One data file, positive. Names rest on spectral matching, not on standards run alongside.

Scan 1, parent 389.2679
# Major (over 50%)
353.247 [C24H33O2+ loss of 2 H2O], 371.257 [C24H35O3+ loss of H2O], 389.268 [C24H37O4+ precursor]
# Moderate (15 to 50%)
335.237 [C24H31O+ loss of 3 H2O], 354.251, 372.262
# Minor (up to 15%)
157.103, 193.122 [C12H17O2+ loss of C12H20O2], 195.141, 227.143 [C16H19O+ loss of C8H18O3], 245.153 [C16H21O2+ loss of C8H16O2], 271.169 [C18H23O2+ loss of C6H14O2], 317.224 [C24H29+ loss of H8O4], 336.238
Assignment: Composition C24H37O4+; not identified further. Class: Steroids and steroid derivatives. Estimated probability 1.00. RT 4.2 min.

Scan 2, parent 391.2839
# Major (over 50%)
355.263 [C24H35O2+ loss of 2 H2O], 373.274 [C24H37O3+ loss of H2O]
# Moderate (15 to 50%)
147.117 [C11H15+], 161.132 [C12H17+], 337.248, 356.263, 374.273
# Minor (up to 15%)
95.084, 133.101 [C10H13+], 134.106, 175.151, 227.177, 261.188, 338.264
Assignment: Composition C24H39O4+; not identified further. Estimated probability 1.00. RT 4.2 min.

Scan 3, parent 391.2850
# Major (over 50%)
355.263 [C24H35O2+ loss of 2 H2O]
# Moderate (15 to 50%)
337.252 [C24H33O+ loss of 3 H2O], 356.268, 373.276 [C24H37O3+ loss of H2O]
# Minor (up to 15%)
119.084, 133.100 [C10H13+], 147.117 [C11H15+], 173.134, 213.167, 247.172, 319.240 [C24H31+ loss of H8O4], 371.261, 374.277, 389.271
Assignment: Composition C24H39O4+; not identified further. Class: Steroids and steroid derivatives. Estimated probability 1.00. RT 3.9 min.

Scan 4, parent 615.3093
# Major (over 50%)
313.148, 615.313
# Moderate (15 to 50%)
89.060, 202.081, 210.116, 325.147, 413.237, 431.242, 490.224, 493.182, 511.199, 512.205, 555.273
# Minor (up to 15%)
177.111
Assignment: No confident match or formula. RT 4.6 min.

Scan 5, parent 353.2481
# Major (over 50%)
353.245 [C24H33O2+ precursor]
# Moderate (15 to 50%)
225.164 [C17H21+ loss of C7H12O2], 245.154 [C16H21O2+ loss of C8H12], 253.160 [C18H21O+ loss of C6H12O], 271.171 [C18H23O2+ loss of C6H10], 335.239 [C24H31O+ loss of H2O]
# Minor (up to 15%)
145.104, 171.119, 183.116 [C14H15+ loss of C10H18O2], 185.131, 199.150 [C15H19+ loss of C9H14O2], 235.148 [C18H19+ loss of C6H14O2], 297.186 [C20H25O2+ loss of C4H8], 317.228 [C24H29+ loss of 2 H2O]
Assignment: Composition C24H33O2+; not identified further. Class: Steroids and steroid derivatives. May be an in-source fragment. Estimated probability 1.00. RT 4.2 min.

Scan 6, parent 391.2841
# Major (over 50%)
355.263 [C24H35O2+ loss of 2 H2O]
# Moderate (15 to 50%)
356.267, 373.273 [C24H37O3+ loss of H2O]
# Minor (up to 15%)
119.084, 133.100 [C10H13+], 147.116, 159.114, 161.134, 173.132 [C13H17+], 207.139 [C13H19O2+ loss of C11H20O2], 241.192, 337.253 [C24H33O+ loss of 3 H2O], 374.277, 391.283 [C24H39O4+ precursor]
Assignment: Composition C24H39O4+; not identified further. Class: Steroids and steroid derivatives. Estimated probability 1.00. RT 3.9 min.

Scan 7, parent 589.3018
# Major (over 50%)
343.164 [C19H23N2O4+], 589.303 [C33H41N4O6+ precursor]
# Moderate (15 to 50%)
344.172, 346.193 [C22H24N3O+], 464.217 [C26H30N3O5+ loss of C7H11NO], 465.220 [C30H29N2O3+ loss of C3H12N2O3]
# Minor (up to 15%)
333.187 [C23H25O2+], 347.196, 348.201, 406.216, 462.202 [C26H28N3O5+ loss of C7H13NO], 466.232 [C26H32N3O5+ loss of C7H9NO], 467.241, 587.288
Assignment: C33H41N4O6+; most likely C33H40N4O6 as [M+H]+. No structure assigned. Class: Tetrapyrroles and derivatives. Estimated probability 0.95. RT 4.1 min.
Structure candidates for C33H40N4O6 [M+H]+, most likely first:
- CC=C1C(=Cc2[nH]c(C=C3N=C(CC4NC(=O)C(CC)=C4C)C(C)=C3CCC(=O)O)c(CCC(=O)O)c2C)NC(=O)C1C (in silico) 0.12
- something else 0.88

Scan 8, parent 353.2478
# Major (over 50%)
353.247 [C24H33O2+ precursor]
# Moderate (15 to 50%)
183.116 [C14H15+ loss of C10H18O2], 209.132 [C16H17+ loss of C8H16O2], 245.154 [C16H21O2+ loss of C8H12], 271.169 [C18H23O2+ loss of C6H10], 297.184 [C20H25O2+ loss of C4H8], 335.238 [C24H31O+ loss of H2O]
# Minor (up to 15%)
143.085 [C11H11+], 145.102 [C11H13+], 159.116 [C12H15+ loss of C12H18O2], 185.133 [C14H17+ loss of C10H16O2], 235.147 [C18H19+ loss of C6H14O2], 253.157 [C18H21O+ loss of C6H12O], 285.184 [C19H25O2+ loss of C5H8]
Assignment: Composition C24H33O2+; not identified further. Class: Steroids and steroid derivatives. May be an in-source fragment. Estimated probability 1.00. RT 4.2 min.

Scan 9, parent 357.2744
# Major (over 50%)
357.275 [C19H37N2O4+ precursor]
# Moderate (15 to 50%)
121.101 [C9H13+], 135.116 [C10H15+], 147.117 [C11H15+], 161.132 [C12H17+ loss of C7H20N2O4]
# Minor (up to 15%)
109.099, 149.130 [C6H17N2O2+], 159.112 [C7H15N2O2+ loss of C12H22O2], 195.131, 201.151, 207.136 [C8H19N2O4+ loss of C11H18], 247.165 [C11H23N2O4+ loss of C8H14], 344.952, 355.259
Assignment: C19H37N2O4+ fits the precursor and fragments; [M+H]+ of C19H36N2O4. Structure not assigned. RT 4.9 min.

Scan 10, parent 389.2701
# Major (over 50%)
353.248 [C24H33O2+ loss of 2 H2O], 389.268 [C24H37O4+ precursor]
# Moderate (15 to 50%)
271.168 [C18H23O2+ loss of C6H14O2], 335.237 [C24H31O+ loss of 3 H2O], 354.247, 371.257 [C24H35O3+ loss of H2O], 372.260
# Minor (up to 15%)
119.085 [C9H11+], 183.116 [C14H15+], 199.147 [C15H19+ loss of C9H18O4], 225.167, 245.156, 253.158, 317.227 [C24H29+ loss of H8O4]
Assignment: Composition C24H37O4+; not identified further. Class: Steroids and steroid derivatives. Estimated probability 1.00. RT 4.2 min.

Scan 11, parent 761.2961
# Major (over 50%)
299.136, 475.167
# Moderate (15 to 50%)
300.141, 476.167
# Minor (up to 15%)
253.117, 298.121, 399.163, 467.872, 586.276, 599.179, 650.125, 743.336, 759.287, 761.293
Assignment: No confident match or formula. RT 5.0 min.

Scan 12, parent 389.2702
# Major (over 50%)
353.248 [C24H33O2+ loss of 2 H2O], 371.259 [C24H35O3+ loss of H2O]
# Moderate (15 to 50%)
157.105, 354.252
# Minor (up to 15%)
145.104, 147.115, 155.082, 175.107, 197.134, 211.148 [C16H19+ loss of C8H18O4], 229.160 [C16H21O+ loss of C8H16O3], 335.236 [C24H31O+ loss of 3 H2O], 372.259, 387.237
Assignment: Composition C24H37O4+; not identified further. Class: Steroids and steroid derivatives. Estimated probability 1.00. RT 3.6 min.
Structure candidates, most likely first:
- 3,12-Diketocholanic acid, CC(CCC(=O)O)C1CCC2C3CCC4CC(=O)CCC4(C)C3CC(=O)C12C as [M+H]+ 0.07
- 3beta,7alpha,12alpha-Trihydroxychol-5-en-24-oic Acid, CC(CCC(=O)O)C1CCC2C3C(O)C=C4CC(O)CCC4(C)C3CC(O)C12C as [M+H-H2O]+ 0.03
- something else 0.90

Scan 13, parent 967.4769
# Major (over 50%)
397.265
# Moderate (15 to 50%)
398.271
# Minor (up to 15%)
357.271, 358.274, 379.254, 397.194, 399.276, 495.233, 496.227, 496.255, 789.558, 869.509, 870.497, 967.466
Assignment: Not annotated. RT 4.4 min.

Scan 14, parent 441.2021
# Major (over 50%)
177.055 [C10H9O3+ feruloyl acylium], 265.154 [C14H21N2O3+ from *NCCCCNC(=O)C=Cc1ccc(O)c(OC)c1]
# Moderate (15 to 50%)
145.028 [C9H5O2+], 178.058, 441.202 [C24H29N2O6+ precursor]
# Minor (up to 15%)
117.031 [C3H5N2O3+], 146.032, 149.062, 179.058, 248.128 [C14H18NO3+ from *CCCCNC(=O)C=Cc1ccc(O)c(OC)c1], 266.161, 291.136, 292.130, 351.162
Assignment: [M+H]+ of Diferuloyl putrescine (C24H28N2O6); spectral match. COc1cc(C=CC(=O)NCCCCNC(=O)C=Cc2ccc(O)c(OC)c2)ccc1O. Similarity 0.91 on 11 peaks. RT 3.5 min.

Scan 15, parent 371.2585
# Major (over 50%)
353.247 [C24H33O2+ loss of H2O], 371.258 [C24H35O3+ precursor]
# Moderate (15 to 50%)
317.226 [C24H29+ loss of 3 H2O], 335.234 [C24H31O+ loss of 2 H2O], 354.254
# Minor (up to 15%)
123.120, 129.070 [C10H9+], 159.116 [C12H15+], 169.101 [C13H13+], 197.133 [C15H17+ loss of C9H18O3], 225.170, 243.141, 255.171, 355.261
Assignment: Composition C24H35O3+; not identified further. Class: Steroids and steroid derivatives. May be an in-source fragment. Estimated probability 1.00. RT 4.2 min.

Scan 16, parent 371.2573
# Major (over 50%)
353.246 [C24H33O2+ loss of H2O], 371.258 [C24H35O3+ precursor]
# Moderate (15 to 50%)
121.100 [C9H13+], 159.115, 354.255
# Minor (up to 15%)
145.099, 169.102 [C13H13+], 182.107, 197.134 [C15H17+ loss of C9H18O3], 211.148 [C16H19+ loss of C8H16O3], 237.159, 335.235 [C24H31O+ loss of 2 H2O], 338.998, 349.008
Assignment: Composition C24H35O3+; not identified further. Estimated probability 0.95. RT 3.6 min.

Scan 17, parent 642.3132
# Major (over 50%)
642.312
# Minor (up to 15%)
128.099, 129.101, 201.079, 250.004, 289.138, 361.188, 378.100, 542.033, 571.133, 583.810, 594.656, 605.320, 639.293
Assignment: No confident match or formula. RT 3.6 min.

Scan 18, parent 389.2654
# Major (over 50%)
371.252 [C19H35N2O5+ loss of H2O]
# Moderate (15 to 50%)
353.245 [C19H33N2O4+ loss of 2 H2O], 372.260
# Minor (up to 15%)
121.102 [C9H13+], 133.100, 159.114 [C7H15N2O2+], 163.109 [C6H15N2O3+], 185.132 [C14H17+], 197.131 [C15H17+ loss of C4H20N2O6], 238.167 [C10H24NO5+ loss of C9H13NO], 255.167, 354.239, 355.260, 373.265
Assignment: Best formula C19H36N2O6 as [M+H]+; not identified further. RT 4.5 min.

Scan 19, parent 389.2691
# Major (over 50%)
353.248 [C24H33O2+ loss of 2 H2O], 371.258 [C24H35O3+ loss of H2O], 389.270 [C24H37O4+ precursor]
# Moderate (15 to 50%)
335.237 [C24H31O+ loss of 3 H2O], 354.250
# Minor (up to 15%)
145.100 [C11H13+], 193.122 [C12H17O2+ loss of C12H20O2], 225.167, 227.143 [C16H19O+ loss of C8H18O3], 245.155 [C16H21O2+ loss of C8H16O2], 271.168 [C18H23O2+ loss of C6H14O2], 317.226 [C24H29+ loss of H8O4], 336.240, 372.261
Assignment: Composition C24H37O4+; not identified further. Estimated probability 1.00. RT 4.2 min.

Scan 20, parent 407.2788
# Major (over 50%)
353.248 [C24H33O2+ loss of 3 H2O], 389.268 [C24H37O4+ loss of H2O]
# Moderate (15 to 50%)
213.164 [C16H21+ loss of C8H18O5], 243.138, 307.242 [C23H31+ loss of CH8O5], 354.250, 371.259 [C24H35O3+ loss of 2 H2O], 407.282 [C24H39O5+ precursor]
# Minor (up to 15%)
145.099, 197.133 [C15H17+], 199.149 [C15H19+], 225.163, 335.236 [C24H31O+ loss of H8O4], 390.270
Assignment: [M+H]+ of C24H38O5. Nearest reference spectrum 3-alpha-7-beta-12-keto, C1CC2C3C(O)CC4CC(O)CCC4(C)C3CC(=O)C2(C)C1C(C)CCC(=O)O; the fit is partial, so an isomer is as likely. RT 4.2 min.

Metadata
Source: Homo sapiens
MS platform: impact
Sample metadata: clinical group: healthy; time: day 6; material: feces; method: C18 reverse phase, ESI positive, Maxis Impact HD; extract: ethanol-water (9:1)
Project: Malawi Legume Study
Tags: Stool, metabolomics
